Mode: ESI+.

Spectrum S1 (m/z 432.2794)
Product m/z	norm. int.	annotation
376.1768	1.2
319.8706	1.2
267.0204	2.3
251.9889	1.4
239.1474	1.3
210.0486	1.2
194.1200	1.2
177.1121	15.9	C8H17O4+
157.1319	1.3
135.1658	1.2
133.0859	100.0	C6H13O3+
131.0703	3.8
100.1119	6.7
98.9838	6.1
Interpretation: Nonaethylene glycol, OCCOCCOCCOCCOCCOCCOCCOCCOCCO or a close isomer (C18H38O10, [M+NH4]+). Class: Organooxygen compounds. RT 3.8 min.
Ranked candidates for C18H38O10 [M+NH4]+: Nonaethylene glycol, OCCOCCOCCOCCOCCOCCOCCOCCOCCO, p=0.44; none of these, p=0.56

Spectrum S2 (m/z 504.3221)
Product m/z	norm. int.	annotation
504.3170	3.2
487.2975	18.1	C29H44O4P+ loss of NH3
431.2342	64.6	C25H36O4P+ loss of C4H11N
375.1720	100.0	C21H28O4P+
319.1085	5.8	C17H20O4P+
205.0988	2.2
195.0366	1.1
100.1118	1.9
Interpretation: Ion formula probably C29H47NO4P+. RT 6.6 min.

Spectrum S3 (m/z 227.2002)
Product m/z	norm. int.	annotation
227.2005	100.0	C14H27O2+ (precursor)
209.1899	12.5	C14H25O+ loss of H2O
199.1126	8.9
191.1794	99.0	C14H23+ loss of 2 H2O
181.1588	11.7	C12H21O+ loss of C2H6O
151.1481	86.0	C11H19+ loss of C3H8O2
149.1326	43.8	C11H17+ loss of C3H10O2
135.1167	36.6
123.1166	29.8	C9H15+
121.1011	32.6	C9H13+
111.1171	10.0	C8H15+
109.1010	41.2	C8H13+
107.0856	13.2	C8H11+
95.0853	41.2	C7H11+
Interpretation: Ion formula C14H27O2+; adduct and structure open. RT 9.0 min.

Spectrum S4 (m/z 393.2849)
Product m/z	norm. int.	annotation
376.2596	100.0	C21H34N3O3+ loss of NH3
337.0235	11.8
261.1467	1.3
140.1071	17.3	C8H14NO+
Interpretation: Ion formula C21H37N4O3+; adduct and structure open. RT 9.4 min.

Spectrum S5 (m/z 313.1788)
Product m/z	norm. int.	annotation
313.1794	9.1	C20H25O3+ (precursor)
295.1691	2.7
191.1067	100.0	C12H15O2+
163.1117	14.7	C11H15O+
163.0752	2.9
149.0597	2.8
135.0804	6.8	C9H11O+
107.0488	1.1
Interpretation: Ion formula C20H25O3+; adduct and structure open. RT 14.4 min.

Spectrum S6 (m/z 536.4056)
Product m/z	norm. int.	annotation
536.4073	100.0	C28H59NO6P+ (precursor)
395.3509	0.6
299.0623	0.5
281.0511	1.3
240.0997	10.0	C8H19NO5P+
184.0733	7.5	C5H15NO4P+
181.0262	5.9	C5H10O5P+
166.0628	0.7
149.0449	0.6
124.9998	1.9	C2H6O4P+
104.1068	20.3	C5H14NO+
Interpretation: Ion C28H59NO6P+, likely [M+H]+ of C28H58NO6P; structure open. Class: Glycerophospholipids. RT 31.8 min.

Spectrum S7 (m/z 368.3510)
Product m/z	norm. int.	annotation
351.2973	15.5
350.3417	58.3	C23H44NO+ loss of H2O
340.3564	100.0	C22H46NO+ loss of CO
338.4080	3.9
326.3907	6.5
324.3663	4.8
322.3867	3.5
311.1375	3.0
310.2983	33.2
309.1824	4.2
308.2834	4.5
298.3295	69.8
287.0221	3.8
270.2317	11.8
Interpretation: Ion formula C23H46NO2+; adduct and structure open. RT 34.1 min.

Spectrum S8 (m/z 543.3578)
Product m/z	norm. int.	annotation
543.3593	9.3	C33H52O4P+ (precursor)
487.2970	53.9	C29H44O4P+ loss of C4H8
469.2875	1.6
431.2341	100.0	C25H36O4P+
375.1721	12.2	C21H28O4P+
281.1294	2.5
225.0680	1.6
Interpretation: Ion C33H52O4P+, likely [M+H]+ of C33H51O4P; structure open. RT 38.3 min.
Ranked candidates for C33H51O4P [M+H]+: CCC(C)OP1(=O)Oc2c(cc(C(C)(C)C)cc2C(C)(C)C)Cc2cc(C(C)(C)C)cc(C(C)(C)C)c2O1, p=0.14; none of these, p=0.86

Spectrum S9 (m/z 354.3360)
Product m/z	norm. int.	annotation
354.3405	33.3	C22H44NO2+ (precursor)
321.3151	1.1
298.1923	1.8
284.3309	100.0	C19H42N+ loss of C3H2O2
163.1329	1.2
119.0699	1.3
103.0751	22.5	C5H11O2+
102.0547	3.2
Interpretation: Ion C22H44NO2+, likely [M+H]+ of C22H43NO2; structure open. RT 39.9 min.

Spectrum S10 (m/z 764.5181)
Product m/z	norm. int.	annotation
623.5032	96.8	C41H67O4+
339.2894	100.0	C21H39O3+
328.2632	11.3	C22H34NO+
265.2525	15.3	C18H33O+
184.0732	82.4	C5H15NO4P+
135.1168	13.1	C10H15+
131.0855	13.6	C10H11+
121.1011	14.8	C9H13+
119.0854	11.1	C9H11+
117.0698	9.6	C9H9+
109.1010	10.4	C8H13+
95.0853	16.5	C7H11+
93.0695	9.7	C7H9+
91.0539	10.4	C7H7+
Interpretation: Ion formula C43H75NO8P+; adduct and structure open. Class: Glycerophospholipids. RT 51.9 min.

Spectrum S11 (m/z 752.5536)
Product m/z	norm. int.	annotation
709.5154	90.8	C39H75NaO7P+ loss of C2H5N
611.5383	33.0	C39H72NaO3+
589.5560	33.5	C39H73O3+
441.2384	40.2	C21H39NaO6P+
361.2741	12.2	C23H37O3+
307.2999	50.3	C21H39O+
185.0771	11.8
184.0735	27.1
164.0085	100.0	C2H8NNaO4P+
145.9980	13.6	C2H6NNaO3P+
135.1170	13.0	C10H15+
121.1013	13.5	C9H13+
120.9662	71.0
95.0854	12.4	C7H11+
Interpretation: Ion formula C41H80NNaO7P+; adduct and structure open. Class: Glycerophospholipids. Another ion of the same compound would help confirm this. RT 60.9 min.

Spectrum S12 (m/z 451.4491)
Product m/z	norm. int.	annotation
451.4512	100.0	C30H59O2+ (precursor)
397.4041	70.0	C26H53O2+ loss of C4H6
153.1276	4.8	C10H17O+
149.1327	4.7	C11H17+
139.1120	5.3	C9H15O+
137.1326	5.1	C10H17+
135.1170	4.9	C10H15+
125.1326	3.6	C9H17+
123.1169	9.9	C9H15+
111.1169	8.9	C8H15+
109.1011	15.1	C8H13+
103.0753	3.8	C5H11O2+
97.1011	13.3	C7H13+
95.0854	17.5	C7H11+
Interpretation: Formula only (level 4): ion C30H59O2+; adduct uncertain. RT 61.4 min.

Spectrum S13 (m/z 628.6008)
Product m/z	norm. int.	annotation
628.6025	1.1	C42H78NO2+ (precursor)
610.5928	1.1
282.2795	2.0
280.2638	16.5	C18H34NO+
264.2688	10.9	C18H34N+
262.2532	100.0	C18H32N+
252.2689	1.4
250.2532	11.0	C17H32N+
109.1012	1.1
95.0854	1.6
Interpretation: Ion formula C42H78NO2+; adduct and structure open. RT 62.3 min.

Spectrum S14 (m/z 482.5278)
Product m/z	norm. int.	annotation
482.5296	100.0	C32H68NO+ (precursor)
464.5196	15.2	C32H66N+ loss of H2O
356.3891	1.4	C23H50NO+
352.3940	15.2	C24H50N+
324.3627	2.8	C22H46N+
296.3315	12.6	C20H42N+
282.3158	2.3	C19H40N+
268.3003	8.3	C18H38N+
254.2845	8.6	C17H36N+
240.2688	1.9	C16H34N+
226.2532	12.1	C15H32N+
198.2220	2.9	C13H28N+
174.1853	1.4	C10H24NO+
170.1906	14.8	C11H24N+
Interpretation: Ion C32H68NO+, likely [M+H]+ of C32H67NO; structure open. Class: Organonitrogen compounds. RT 62.4 min.
Ranked candidates for C32H67NO [M+H]+: CCCCCCCCCCCCCCCCCC[NH+]([O-])CCCCCCCCCCCCCC (in silico), p=0.07; N,N-dihexadecylhydroxylamine, CCCCCCCCCCCCCCCCN(O)CCCCCCCCCCCCCCCC, p=0.06; none of these, p=0.87

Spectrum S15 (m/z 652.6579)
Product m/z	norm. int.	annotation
634.6492	100.0	C42H84NO2+ loss of H2O
616.6387	5.8	C42H82NO+ loss of 2 H2O
368.3888	15.4	C24H50NO+
340.3575	1.8
312.3261	4.5	C20H42NO+
302.3051	7.1	C18H40NO2+
294.3159	2.3
284.2947	32.2	C18H38NO+
266.2842	15.6	C18H36N+
254.2843	1.3
109.1009	1.4
95.0852	1.8
Interpretation: Ion C42H86NO3+, likely [M+H]+ of C42H85NO3; structure open. Class: Sphingolipids. RT 64.1 min.

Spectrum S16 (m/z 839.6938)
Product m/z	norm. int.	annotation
839.7036	3.9	C47H97N2NaO6P+ (precursor)
782.6332	5.9
781.6287	67.9
780.6232	11.2	C44H88NNaO6P+ loss of C3H9N
658.6400	8.0
657.6349	100.0
656.6320	22.1
635.6542	7.4
634.6492	1.7
207.9985	1.8
184.0735	56.8
147.9854	1.4
146.9820	30.6	C2H5NaO4P+
124.9999	1.4
Interpretation: [M+Na]+ of SM 42:0;O2, C47H97N2O6P. RT 64.3 min.

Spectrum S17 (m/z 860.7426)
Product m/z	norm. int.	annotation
817.6086	3.5
719.6285	1.5
680.6837	2.9
476.3862	13.0	C26H55NO4P+
387.2891	5.9	C25H39O3+
385.2738	53.6	C25H37O3+
378.4097	3.6
207.9983	3.0
185.0770	10.6
184.0734	100.0	C5H15NO4P+
164.0086	2.0
124.9999	1.7
95.0853	1.1
93.0697	1.1
Interpretation: Lipid: PC O-42:0 (C50H102NO7P, [M+H]+). RT 65.3 min.

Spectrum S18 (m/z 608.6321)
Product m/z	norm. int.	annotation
590.6238	54.7	C40H80NO+ loss of H2O
340.3578	31.1	C22H46NO+
286.3107	18.1	C18H40NO+
268.3002	100.0	C18H38N+
111.1169	1.6
97.1011	2.2
Interpretation: Ion C40H82NO2+, likely [M+H]+ of C40H81NO2; structure open. Class: Fatty Acyls. RT 65.6 min.
Ranked candidates for C40H81NO2 [M+H]+: N-[(2S,3R)-3-hydroxyoctadecan-2-yl]docosanamide, CCCCCCCCCCCCCCCCCCCCCC(=O)NC(C)C(O)CCCCCCCCCCCCCCC, p=0.30; CCCCCCCCCCCCCCCCCCCCCC(=O)NC(CO)CCCCCCCCCCCCCCCC (in silico), p=0.05; none of these, p=0.65

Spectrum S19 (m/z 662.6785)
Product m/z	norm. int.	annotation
644.6707	61.5	C44H86NO+ loss of H2O
366.3735	3.6
314.3417	11.8	C20H44NO+
311.3136	5.5
310.3104	4.7	C20H40NO+
296.3313	100.0	C20H42N+
294.3066	8.2
293.3036	27.7
292.3000	19.6	C20H38N+
286.3106	6.0	C18H40NO+
268.3001	46.8	C18H38N+
111.1167	3.6
97.1010	6.2	C7H13+
95.0853	3.3
Interpretation: Ion formula C44H88NO2+; adduct and structure open. RT 67.1 min.

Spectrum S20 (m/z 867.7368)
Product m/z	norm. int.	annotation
867.7422	100.0	C54H100NaO6+ (precursor)
625.5168	2.2	C39H70NaO4+
612.5045	1.8
611.5010	8.0	C38H68NaO4+
603.5353	1.9	C39H71O4+
599.5013	6.3
590.5229	1.5
589.5193	6.9
586.4894	2.0
585.4857	11.3
578.5233	1.5
577.5193	6.6
564.5078	2.4
563.5038	11.2	C36H67O4+
Interpretation: Ion C54H100NaO6+, likely [M+Na]+ of C54H100O6; structure open. Class: Glycerolipids. RT 71.0 min.

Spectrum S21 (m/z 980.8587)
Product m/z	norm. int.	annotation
681.5826	61.0	C45H77O4+
679.5660	68.9	C45H75O4+
653.5500	68.7	C43H73O4+
633.5819	100.0	C41H77O4+
631.5659	41.7	C41H75O4+
605.5503	36.8	C39H73O4+
313.2524	29.2	C22H33O+
135.1169	29.9	C10H15+
131.0856	38.5	C10H11+
121.1011	35.9	C9H13+
119.0854	28.1	C9H11+
109.1010	42.1	C8H13+
95.0853	61.9	C7H11+
91.0539	30.3	C7H7+
Interpretation: [M+NH4]+ of TG 60:6, C63H110O6 (rule-based lipid annotation). RT 71.9 min.

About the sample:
Source: Homo sapiens
MS platform: LTQ Orbitrap Velos
Preparation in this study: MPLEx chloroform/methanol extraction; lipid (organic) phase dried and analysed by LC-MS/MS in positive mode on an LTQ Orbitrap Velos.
Time: 24 hours
Method: lipidomics, positive mode
Treatment: mock infection
Material: Calu-3 2B4 cells
Project: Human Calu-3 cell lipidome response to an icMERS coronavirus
